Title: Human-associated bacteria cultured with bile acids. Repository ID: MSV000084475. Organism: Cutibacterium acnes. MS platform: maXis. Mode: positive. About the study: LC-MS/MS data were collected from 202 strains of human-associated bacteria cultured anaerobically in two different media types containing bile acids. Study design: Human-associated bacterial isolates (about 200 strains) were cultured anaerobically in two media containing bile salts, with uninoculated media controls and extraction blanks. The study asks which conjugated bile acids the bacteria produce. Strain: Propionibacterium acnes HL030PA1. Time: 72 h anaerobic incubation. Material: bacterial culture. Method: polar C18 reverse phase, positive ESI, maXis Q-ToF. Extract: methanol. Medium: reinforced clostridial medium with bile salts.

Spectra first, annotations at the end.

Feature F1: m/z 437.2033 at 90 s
114.0541: 158 C5H8NO2+
136.0759: 941 C8H10NO+
203.1036: 1000 C8H15N2O4+
207.1135: 255 C11H15N2O2+
229.1331: 310 C14H17N2O+
230.1408: 165 C14H18N2O+•
257.1310: 142
259.1469: 198
280.1163: 357
354.1769: 287 C17H26N2O6+•
Feature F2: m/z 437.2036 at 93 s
116.0724: 52
136.0757: 815 C8H10NO+
203.1026: 1000 C8H15N2O4+
204.1050: 95
207.1120: 248 C11H15N2O2+
229.1330: 102 C14H17N2O+
257.1315: 67
280.1194: 177 C14H18NO5+ (loss of C6H11N3O2)
354.1814: 135
357.1433: 70 C19H21N2O5+ (loss of CH8N2O2)
Feature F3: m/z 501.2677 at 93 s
86.0969: 142 C5H12N+
157.1331: 502 C8H17N2O+
185.1289: 281 C9H17N2O2+
187.1089: 130
203.1023: 1000 C8H15N2O4+
216.1225: 183 C10H18NO4+
241.0819: 234
279.1368: 212
283.0926: 204 C12H15N2O6+
309.1413: 107 C10H21N4O7+ (loss of C11H16N2O)
Feature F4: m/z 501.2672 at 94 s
86.0963: 465 C5H12N+
157.1346: 833
171.1144: 148
185.1290: 480 C9H17N2O2+
203.1022: 1000 C8H15N2O4+
204.1044: 149
216.1255: 240
241.0813: 266 C10H13N2O5+
279.1348: 260 C14H19N2O4+
283.0913: 602 C12H15N2O6+
Feature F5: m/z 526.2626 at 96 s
86.0955: 191 C5H12N+
110.0712: 1000 C5H8N3+
156.0740: 98
209.1063: 267 C14H13N2+
227.1145: 978 C9H15N4O3+
293.1494: 118 C15H21N2O4+
419.2030: 102 C19H27N6O5+ (loss of C3H9NO3)
437.2114: 155
508.2537: 97 C22H34N7O7+ (loss of H2O)
526.2605: 264 precursor
Feature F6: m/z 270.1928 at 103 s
86.0971: 256 C5H12N+ (loss of C7H12N4O2)
98.0599: 372 C5H8NO+ (loss of C7H16N4O)
110.0699: 149
129.1018: 86 C6H13N2O+ (loss of C6H11N3O)
141.1015: 121 C7H13N2O+ (loss of C5H11N3O)
166.1221: 97 C10H16NO+ (loss of C2H8N4O)
183.1499: 683 C10H19N2O+ (loss of C2H5N3O)
184.1500: 100
211.1444: 1000 C11H19N2O2+ (loss of CH5N3)
270.1932: 107 precursor
Feature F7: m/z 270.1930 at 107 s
86.0957: 69 C5H12N+ (loss of C7H12N4O2)
98.0607: 186 C5H8NO+ (loss of C7H16N4O)
138.1274: 84 C9H16N+ (loss of C3H8N4O2)
141.1024: 68 C7H13N2O+ (loss of C5H11N3O)
166.1228: 107 C10H16NO+ (loss of C2H8N4O)
183.1496: 526 C10H19N2O+ (loss of C2H5N3O)
184.1506: 60
211.1443: 1000 C11H19N2O2+ (loss of CH5N3)
212.1474: 108
270.1924: 227 precursor
Feature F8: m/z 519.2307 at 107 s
84.0449: 345 C4H6NO+
86.0965: 476 C5H12N+
102.0546: 583 C4H8NO2+
148.0605: 216 C5H10NO4+
197.1299: 527
215.1389: 1000 C10H19N2O3+
230.1423: 206 C14H18N2O+•
241.0813: 244 C10H13N2O5+
243.1362: 256 C14H17N3O+•
259.0930: 818 C10H15N2O6+
Feature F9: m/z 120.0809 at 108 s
77.0390: 285 C6H5+ (loss of C2H5N)
78.9835: 61
85.9835: 45
91.0542: 209 C7H7+ (loss of CH3N)
93.0593: 58
96.9945: 104
103.0536: 1000 C8H7+ (loss of NH3)
105.0445: 54
118.0671: 69
120.0814: 376 precursor
Feature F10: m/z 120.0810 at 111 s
77.0381: 640 C6H5+ (loss of C2H5N)
91.0535: 156 C7H7+ (loss of CH3N)
93.0676: 103
95.0482: 150
102.0456: 157 C8H6+•
103.0543: 1000 C8H7+ (loss of NH3)
104.0542: 146
105.0429: 110
118.0856: 142
120.0800: 233 precursor
Feature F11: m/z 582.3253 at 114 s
84.0808: 98 C5H10N+
129.1021: 1000 C6H13N2O+
130.1033: 73
215.1395: 473 C10H19N2O3+
240.0959: 92
240.1353: 116
351.1665: 74 C16H23N4O5+
454.2300: 119 C20H32N5O7+ (loss of C6H12N2O)
465.2462: 88
582.3235: 300 precursor
Feature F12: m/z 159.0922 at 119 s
115.0535: 640 C9H7+ (loss of CH4N2)
117.0568: 1000 C8H7N+•
130.0659: 854 C9H8N+ (loss of CH3N)
131.0724: 127 C9H9N+•
132.0815: 769 C9H10N+ (loss of HCN)
133.0849: 127
142.0660: 482 C10H8N+ (loss of NH3)
143.0725: 179 C10H9N+•
157.0775: 138
159.0919: 124 precursor
Feature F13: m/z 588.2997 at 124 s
86.0965: 187 C5H12N+
174.0859: 176
187.1078: 598 C8H15N2O3+
198.0921: 173 C13H12NO+
202.0808: 611
257.1224: 184 C9H21O8+
259.1054: 218
268.0933: 209
285.1187: 1000
303.1305: 726 C11H19N4O6+
Feature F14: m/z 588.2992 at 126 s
174.0863: 118
187.1075: 580 C8H15N2O3+
188.1104: 95
202.0828: 769
257.1252: 152 C10H17N4O4+
259.1045: 229 C9H15N4O5+
268.0919: 136 C11H14N3O5+
285.1202: 1000 C11H17N4O5+
303.1295: 566
356.1964: 104
Feature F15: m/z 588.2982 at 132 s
187.1082: 729 C8H15N2O3+
198.0885: 99
202.0820: 696 C7H12N3O4+
257.1245: 110
268.0944: 180
275.1362: 104
285.1201: 1000 C11H17N4O5+
286.1110: 154
303.1296: 486
384.1861: 221
Feature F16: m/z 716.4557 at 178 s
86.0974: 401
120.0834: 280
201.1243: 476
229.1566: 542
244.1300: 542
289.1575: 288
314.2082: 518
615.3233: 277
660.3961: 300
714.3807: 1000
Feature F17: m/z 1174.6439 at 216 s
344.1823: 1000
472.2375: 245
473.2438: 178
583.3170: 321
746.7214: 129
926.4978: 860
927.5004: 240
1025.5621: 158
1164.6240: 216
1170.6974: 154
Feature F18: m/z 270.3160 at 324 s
85.1020: 22 C6H13+ (loss of C12H27N)
102.1277: 36 C6H16N+ (loss of C12H24)
156.1720: 11
184.2066: 37 C12H26N+ (loss of C6H14)
186.2215: 259 C12H28N+ (loss of C6H12)
187.2270: 30
270.3163: 1000 precursor
Feature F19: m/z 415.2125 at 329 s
91.0553: 228
107.0897: 83
119.0586: 90
119.0855: 1000 C9H11+
120.0883: 427
133.0644: 194 C9H9O+
135.0777: 174
167.0258: 88
170.9719: 86
290.8779: 83
Feature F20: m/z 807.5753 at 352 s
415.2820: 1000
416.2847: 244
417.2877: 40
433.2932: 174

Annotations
F1 (437.2033): Likely formula C20H28N4O7 ([M+H]+, ion C20H29N4O7+). Class: Polypeptides.
F2 (437.2036): Likely formula C20H28N4O7 ([M+H]+, ion C20H29N4O7+). Class: Polypeptides.
F3 (501.2677): Likely formula C21H36N6O8 ([M+H]+, ion C21H37N6O8+). Class: Polypeptides.
F4 (501.2672): Likely formula C21H36N6O8 ([M+H]+, ion C21H37N6O8+). Class: Polypeptides.
Chance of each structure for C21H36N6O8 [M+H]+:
  10% CC(C)CC(NC(=O)C(C)N)C(=O)NC(CC(N)=O)C(=O)N1CCCC1C(=O)NC(CO)C(=O)O (in silico)
  90% something else
F5 (526.2626): Likely formula C22H35N7O8 ([M+H]+, ion C22H36N7O8+). Class: Polypeptides.
Chance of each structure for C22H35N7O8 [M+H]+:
  14% CCC(C)C(NC(=O)CNC(=O)C(N)CCC(=O)O)C(=O)NC(Cc1cnc[nH]1)C(=O)NC(C)C(=O)O (in silico)
  8% CC(C)CC(NC(=O)CNC(=O)C(N)CCC(=O)O)C(=O)NC(Cc1cnc[nH]1)C(=O)NC(C)C(=O)O
  78% something else
F6 (270.1928): Likely formula C12H23N5O2 ([M+H]+, ion C12H24N5O2+). Class: Carboxylic acids and derivatives.
Chance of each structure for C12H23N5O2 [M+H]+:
  49% cyclo(L-Leu-Arg), CC(C)CC1NC(=O)C(CCCNC(=N)N)NC1=O
  8% CCC(C)C1NC(=O)C(CCCNC(=N)N)NC1=O (in silico)
  43% something else
F7 (270.1930): Likely formula C12H23N5O2 ([M+H]+, ion C12H24N5O2+). Class: Carboxylic acids and derivatives.
Chance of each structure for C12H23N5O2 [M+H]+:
  44% cyclo(L-Leu-Arg), CC(C)CC1NC(=O)C(CCCNC(=N)N)NC1=O
  7% CCC(C)C1NC(=O)C(CCCNC(=N)N)NC1=O (in silico)
  49% something else
F8 (519.2307): Likely formula C21H34N4O11 ([M+H]+, ion C21H35N4O11+). Class: Polypeptides.
Chance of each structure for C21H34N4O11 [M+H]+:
  9% CC(C)CC(NC(=O)C(N)CCC(=O)O)C(=O)NC(CCC(=O)O)C(=O)NC(CCC(=O)O)C(=O)O (in silico)
  4% CCC(C)C(NC(=O)C(N)CCC(=O)O)C(=O)NC(CCC(=O)O)C(=O)NC(CCC(=O)O)C(=O)O (in silico)
  87% something else
F9 (120.0809): The ion is C8H10N+. May be an in-source fragment.
F10 (120.0810): The ion is C8H10N+. May be an in-source fragment.
F11 (582.3253): Likely formula C26H43N7O8 ([M+H]+, ion C26H44N7O8+). Class: Polypeptides.
F12 (159.0922): Likely formula C10H10N2 ([M+H]+, ion C10H11N2+). Class: Indoles and derivatives.
Chance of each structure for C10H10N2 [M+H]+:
  39% 1,2,3,4-tetrahydropyrrolo[2,3-b]indole, c1ccc2c3c([nH]c2c1)NCC3
  10% 3-(aziridin-2-yl)-1H-indole, c1ccc2c(C3CN3)c[nH]c2c1
  6% 2-(1H-indol-3-yl)ethanimine, N=CCc1c[nH]c2ccccc12
  45% something else
F13 (588.2997): Likely formula C24H41N7O10 ([M+H]+, ion C24H42N7O10+). Class: Carboxylic acids and derivatives.
F14 (588.2992): Likely formula C24H41N7O10 ([M+H]+, ion C24H42N7O10+). Class: Carboxylic acids and derivatives.
F15 (588.2982): Likely formula C24H41N7O10 ([M+H]+, ion C24H42N7O10+). Class: Carboxylic acids and derivatives.
F16 (716.4557): No annotation.
F17 (1174.6439): No confident match or formula.
F18 (270.3160): The ion is C18H40N+. Class: Organonitrogen compounds.
F19 (415.2125): The ion is C24H31O6+.
Chance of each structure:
  8% Gelomulide O, CC(=O)OC1CC(OC(C)=O)C2(C)C(CCC34OC3C3=C(C)C(=O)OC3CC42)C1(C)C as [M+H-H2O]+
  4% Dimethyldibenzylidene sorbitol, Cc1ccc(C2OC3COC(c4ccc(C)c(C)c4)OC3C(C(O)CO)O2)cc1C as [M+H]+
  88% something else
F20 (807.5753): The ion is C48H80NaO8+. Class: Steroids and steroid derivatives.
